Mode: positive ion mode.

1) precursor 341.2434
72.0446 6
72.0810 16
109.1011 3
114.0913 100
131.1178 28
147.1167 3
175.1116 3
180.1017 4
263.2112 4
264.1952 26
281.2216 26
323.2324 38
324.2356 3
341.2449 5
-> Ion C18H33N2O4+, likely [M+H]+ of C18H32N2O4; structure open. Estimated probability 0.82. tR 4.4 min.

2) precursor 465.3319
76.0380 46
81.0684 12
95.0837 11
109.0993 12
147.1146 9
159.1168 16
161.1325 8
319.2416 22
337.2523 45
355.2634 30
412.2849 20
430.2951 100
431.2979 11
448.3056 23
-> Ion C26H45N2O5+, likely [M+NH4]+ of C26H41NO5; structure open. Class: Steroids and steroid derivatives. Estimated probability 0.99. tR 4.8 min.
Chance of each structure for C26H41NO5 [M+NH4]+: 0.47 7-oxo-glycolithocholate, CC(CCC(=O)NCC(=O)O)C1CCC2C3C(=O)CC4CC(O)CCC4(C)C3CCC12C; 0.53 other

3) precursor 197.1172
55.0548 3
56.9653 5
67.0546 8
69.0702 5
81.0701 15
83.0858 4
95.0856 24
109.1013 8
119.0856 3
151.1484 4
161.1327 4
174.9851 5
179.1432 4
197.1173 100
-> Ion C11H17O3+, likely [M+H]+ of C11H16O3; structure open. Estimated probability 0.96. tR 5.0 min.

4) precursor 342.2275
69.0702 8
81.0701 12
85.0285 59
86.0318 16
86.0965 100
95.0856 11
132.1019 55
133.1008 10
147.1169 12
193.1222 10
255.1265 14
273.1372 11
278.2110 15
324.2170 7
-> [M+H]+ of CAR 11:2;O, C18H31NO5 (rule-based lipid annotation). tR 5.1 min.

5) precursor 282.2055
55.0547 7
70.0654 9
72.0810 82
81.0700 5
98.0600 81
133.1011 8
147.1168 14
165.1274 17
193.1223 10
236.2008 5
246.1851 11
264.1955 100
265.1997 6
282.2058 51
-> Ion C16H28NO3+, likely [M+H]+ of C16H27NO3; structure open. Estimated probability 0.78. tR 5.2 min.

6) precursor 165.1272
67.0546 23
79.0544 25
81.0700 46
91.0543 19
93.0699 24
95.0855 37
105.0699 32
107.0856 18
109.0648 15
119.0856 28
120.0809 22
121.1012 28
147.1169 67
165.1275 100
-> C11H20O3, [M+H-2H2O]+, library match (level 2). SMILES C1(O)CC(C(C)(C)O)CC=C1CCO. tR 4.9 min.

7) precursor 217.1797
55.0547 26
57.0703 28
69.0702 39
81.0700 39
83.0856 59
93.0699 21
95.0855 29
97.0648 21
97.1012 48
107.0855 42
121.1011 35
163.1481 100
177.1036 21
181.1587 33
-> Ion C12H25O3+, likely [M+H]+ of C12H24O3; structure open. Class: Fatty Acyls. Estimated probability 0.98. tR 5.2 min.

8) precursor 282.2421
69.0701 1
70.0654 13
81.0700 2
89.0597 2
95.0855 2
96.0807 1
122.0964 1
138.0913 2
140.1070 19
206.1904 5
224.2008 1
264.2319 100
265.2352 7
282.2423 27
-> Ion formula C17H32NO2+; adduct and structure open. Estimated probability 1.00. tR 4.4 min.

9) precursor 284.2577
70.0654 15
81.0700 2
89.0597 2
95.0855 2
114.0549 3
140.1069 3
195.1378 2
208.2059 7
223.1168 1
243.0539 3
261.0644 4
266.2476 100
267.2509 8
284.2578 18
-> Ion C17H34NO2+, likely [M+H]+ of C17H33NO2; structure open. Estimated probability 0.91. tR 4.7 min.

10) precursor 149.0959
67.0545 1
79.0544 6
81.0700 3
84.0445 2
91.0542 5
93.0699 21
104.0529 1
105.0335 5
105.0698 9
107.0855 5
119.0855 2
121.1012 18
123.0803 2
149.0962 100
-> Ion formula C10H13O+; adduct and structure open. Estimated probability 1.00. tR 4.8 min.

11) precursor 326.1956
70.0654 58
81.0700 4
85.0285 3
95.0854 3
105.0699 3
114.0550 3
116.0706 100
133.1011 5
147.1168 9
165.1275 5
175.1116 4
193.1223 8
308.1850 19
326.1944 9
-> Ion formula C17H28NO5+; adduct and structure open. Class: Carboxylic acids and derivatives. Estimated probability 1.00. tR 4.7 min.

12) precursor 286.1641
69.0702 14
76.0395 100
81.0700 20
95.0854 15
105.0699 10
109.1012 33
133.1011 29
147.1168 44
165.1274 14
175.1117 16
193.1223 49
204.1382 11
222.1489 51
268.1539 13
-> Ion formula C14H24NO5+; adduct and structure open. Class: Carboxylic acids and derivatives. Estimated probability 0.99. tR 4.4 min.

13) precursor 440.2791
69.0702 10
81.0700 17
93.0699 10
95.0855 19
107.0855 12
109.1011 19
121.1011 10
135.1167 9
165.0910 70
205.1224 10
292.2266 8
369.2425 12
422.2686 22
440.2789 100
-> Ion formula C27H38NO4+; adduct and structure open. Estimated probability 0.94. tR 5.1 min.

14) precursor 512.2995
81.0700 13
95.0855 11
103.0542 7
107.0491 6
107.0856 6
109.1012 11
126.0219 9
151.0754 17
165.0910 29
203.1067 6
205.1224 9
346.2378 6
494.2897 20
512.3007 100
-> Tentative composition C30H42NO6+. Estimated probability 0.78. tR 4.6 min.

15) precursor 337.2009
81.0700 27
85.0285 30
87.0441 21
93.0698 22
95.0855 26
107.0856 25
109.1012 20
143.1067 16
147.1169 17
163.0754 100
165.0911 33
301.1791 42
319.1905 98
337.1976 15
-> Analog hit: FA 18:2;O3 | [M+H-2H2O]+ | delta +43.9898 | +CO2. That gives C19H29O5+. The formula is firmer than the structure. tR 4.8 min.

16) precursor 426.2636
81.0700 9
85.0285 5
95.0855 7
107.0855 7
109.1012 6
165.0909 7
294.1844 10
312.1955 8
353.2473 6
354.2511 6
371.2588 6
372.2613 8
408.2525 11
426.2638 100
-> Tentative composition C26H36NO4+. Estimated probability 0.79. tR 4.7 min.

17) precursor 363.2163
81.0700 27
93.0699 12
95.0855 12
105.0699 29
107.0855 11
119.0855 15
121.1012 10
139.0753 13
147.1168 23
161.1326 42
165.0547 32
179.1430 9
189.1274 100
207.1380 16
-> Ion C21H31O5+, likely [M+H]+ of C21H30O5; structure open. Estimated probability 0.81. tR 5.2 min.

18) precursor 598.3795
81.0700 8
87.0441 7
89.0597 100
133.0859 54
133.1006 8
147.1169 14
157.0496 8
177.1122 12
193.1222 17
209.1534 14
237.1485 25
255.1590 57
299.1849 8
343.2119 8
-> Ion C28H56NO12+, likely [M+NH4]+ of C28H52O12; structure open. Estimated probability 0.94. tR 5.1 min.

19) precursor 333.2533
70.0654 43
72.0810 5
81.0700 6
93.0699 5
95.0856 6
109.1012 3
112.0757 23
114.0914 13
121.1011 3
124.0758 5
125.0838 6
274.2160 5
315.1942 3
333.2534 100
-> Ion formula C20H33N2O2+; adduct and structure open. Estimated probability 0.99. tR 4.7 min.
Chance of each structure for C20H32N2O2 [M+H]+: 0.10 CC1CC2N(C)C(=O)CCC2(C)C2CCC3(C)C(=NO)CCC3C12; 0.05 CN1C(=O)CCC2(C)C3CCC4(C)C(NC=O)CCC4C3CCC12; 0.85 other

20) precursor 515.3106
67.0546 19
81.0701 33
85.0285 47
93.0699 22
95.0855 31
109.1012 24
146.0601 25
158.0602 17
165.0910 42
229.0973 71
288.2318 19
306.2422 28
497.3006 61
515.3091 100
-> Ion C29H43N2O6+, likely [M+H]+ of C29H42N2O6; structure open. Estimated probability 0.76. tR 4.8 min.
Chance of each structure for C29H42N2O6 [M+H]+: 0.07 CCC1C(=O)C(C)(C)C(O)CC(=O)OC(c2ccc3oc(CN)nc3c2)CC=C(C)CCCC(C)C1O; 0.05 CC1CCCC2(C)OC2CC(C=Cc2ccccn2)NC(=O)CC(O)C(C)(C)C(=O)C(CC2CO2)C1O; 0.88 other

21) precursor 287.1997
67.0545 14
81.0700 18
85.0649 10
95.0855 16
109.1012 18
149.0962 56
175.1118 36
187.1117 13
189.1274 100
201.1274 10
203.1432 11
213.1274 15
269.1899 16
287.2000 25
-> Ion formula C19H27O2+; adduct and structure open. Estimated probability 0.99. tR 4.8 min.

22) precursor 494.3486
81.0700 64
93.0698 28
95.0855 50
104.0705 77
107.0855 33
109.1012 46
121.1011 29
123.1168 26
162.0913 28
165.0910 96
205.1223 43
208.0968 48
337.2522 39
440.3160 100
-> Ion C28H48NO6+, likely [M+H]+ of C28H47NO6; structure open. Class: Steroids and steroid derivatives. Estimated probability 0.91. tR 4.7 min.

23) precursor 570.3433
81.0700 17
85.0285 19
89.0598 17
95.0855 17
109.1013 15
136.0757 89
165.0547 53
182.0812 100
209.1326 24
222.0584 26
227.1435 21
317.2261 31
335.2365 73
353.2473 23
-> Ion C33H48NO7+, likely [M+H]+ of C33H47NO7; structure open. Class: Steroids and steroid derivatives. Estimated probability 0.95. tR 4.5 min.

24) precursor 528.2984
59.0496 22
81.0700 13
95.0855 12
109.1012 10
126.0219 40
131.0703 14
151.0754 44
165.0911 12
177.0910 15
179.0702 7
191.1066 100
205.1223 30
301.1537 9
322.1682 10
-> Ion C27H46NO7S+, likely [M+H]+ of C27H45NO7S; structure open. Estimated probability 0.94. tR 4.5 min.

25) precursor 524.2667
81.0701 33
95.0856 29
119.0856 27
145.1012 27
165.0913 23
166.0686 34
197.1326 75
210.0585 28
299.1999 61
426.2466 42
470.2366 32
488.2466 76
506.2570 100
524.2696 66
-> Tentative composition C27H42NO7S+. Estimated probability 0.82. tR 4.9 min.

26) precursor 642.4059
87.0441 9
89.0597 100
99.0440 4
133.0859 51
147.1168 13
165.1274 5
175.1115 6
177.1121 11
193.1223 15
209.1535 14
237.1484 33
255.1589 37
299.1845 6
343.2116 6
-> Ion C30H60NO13+, likely [M+NH4]+ of C30H56O13; structure open. Estimated probability 0.92. tR 5.2 min.

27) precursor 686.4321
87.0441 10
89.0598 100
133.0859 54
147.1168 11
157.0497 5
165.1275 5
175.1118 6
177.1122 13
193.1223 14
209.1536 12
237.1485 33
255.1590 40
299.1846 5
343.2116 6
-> Ion C32H64NO14+, likely [M+NH4]+ of C32H60O14; structure open. Estimated probability 0.93. tR 5.2 min.

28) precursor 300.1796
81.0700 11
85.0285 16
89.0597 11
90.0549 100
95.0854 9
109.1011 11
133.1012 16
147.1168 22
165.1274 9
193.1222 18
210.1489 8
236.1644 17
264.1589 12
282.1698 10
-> Ion formula C15H26NO5+; adduct and structure open. Class: Carboxylic acids and derivatives. Estimated probability 0.99. tR 4.4 min.

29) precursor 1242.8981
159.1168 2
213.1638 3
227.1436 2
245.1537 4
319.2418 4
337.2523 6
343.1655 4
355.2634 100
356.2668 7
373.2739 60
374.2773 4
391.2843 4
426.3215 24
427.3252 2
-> Not annotated. tR 5.0 min.

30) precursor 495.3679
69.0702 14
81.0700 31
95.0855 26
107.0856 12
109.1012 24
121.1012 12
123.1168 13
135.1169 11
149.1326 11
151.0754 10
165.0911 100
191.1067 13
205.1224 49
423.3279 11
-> Ion C29H51O6+, likely [M+H]+ of C29H50O6; structure open. Class: Prenol lipids. Estimated probability 0.91. tR 5.1 min.

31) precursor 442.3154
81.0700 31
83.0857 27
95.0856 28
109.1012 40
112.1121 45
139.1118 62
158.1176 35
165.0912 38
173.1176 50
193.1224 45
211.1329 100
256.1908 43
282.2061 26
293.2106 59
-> Ion formula C24H44NO6+; adduct and structure open. Class: Carboxylic acids and derivatives. Estimated probability 0.95. tR 4.9 min.

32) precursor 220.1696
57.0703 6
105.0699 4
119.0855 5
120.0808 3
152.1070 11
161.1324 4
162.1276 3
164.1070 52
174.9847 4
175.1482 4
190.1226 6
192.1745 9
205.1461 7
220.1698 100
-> Ion C14H22NO+, likely [M+H]+ of C14H21NO; structure open. Estimated probability 0.92. tR 4.7 min.

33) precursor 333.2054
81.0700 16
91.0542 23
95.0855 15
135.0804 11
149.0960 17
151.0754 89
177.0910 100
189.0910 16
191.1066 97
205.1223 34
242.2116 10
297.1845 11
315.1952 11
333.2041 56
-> Ion C20H29O4+, likely [M+H]+ of C20H28O4; structure open. Estimated probability 0.91. tR 4.8 min.
Chance of each structure for C20H28O4 [M+H]+: 0.39 7'-carboxy-gamma-tocotrienol, CC(=CCCC1(C)CCc2cc(O)c(C)c(C)c2O1)CCC(=O)O; 0.11 CCOC(=O)C(C)=CCCC1(C)CCc2cc(O)c(C)c(C)c2O1; 0.50 other

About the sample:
Species: Homo sapiens
Mass spectrometer: Q Exactive
Study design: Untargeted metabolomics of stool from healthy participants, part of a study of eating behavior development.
Method: C18 RP-UHPLC, Q Exactive, positive mode
Material: stool
Extract: ethanol-water (9:1)
Clinical group: healthy
Data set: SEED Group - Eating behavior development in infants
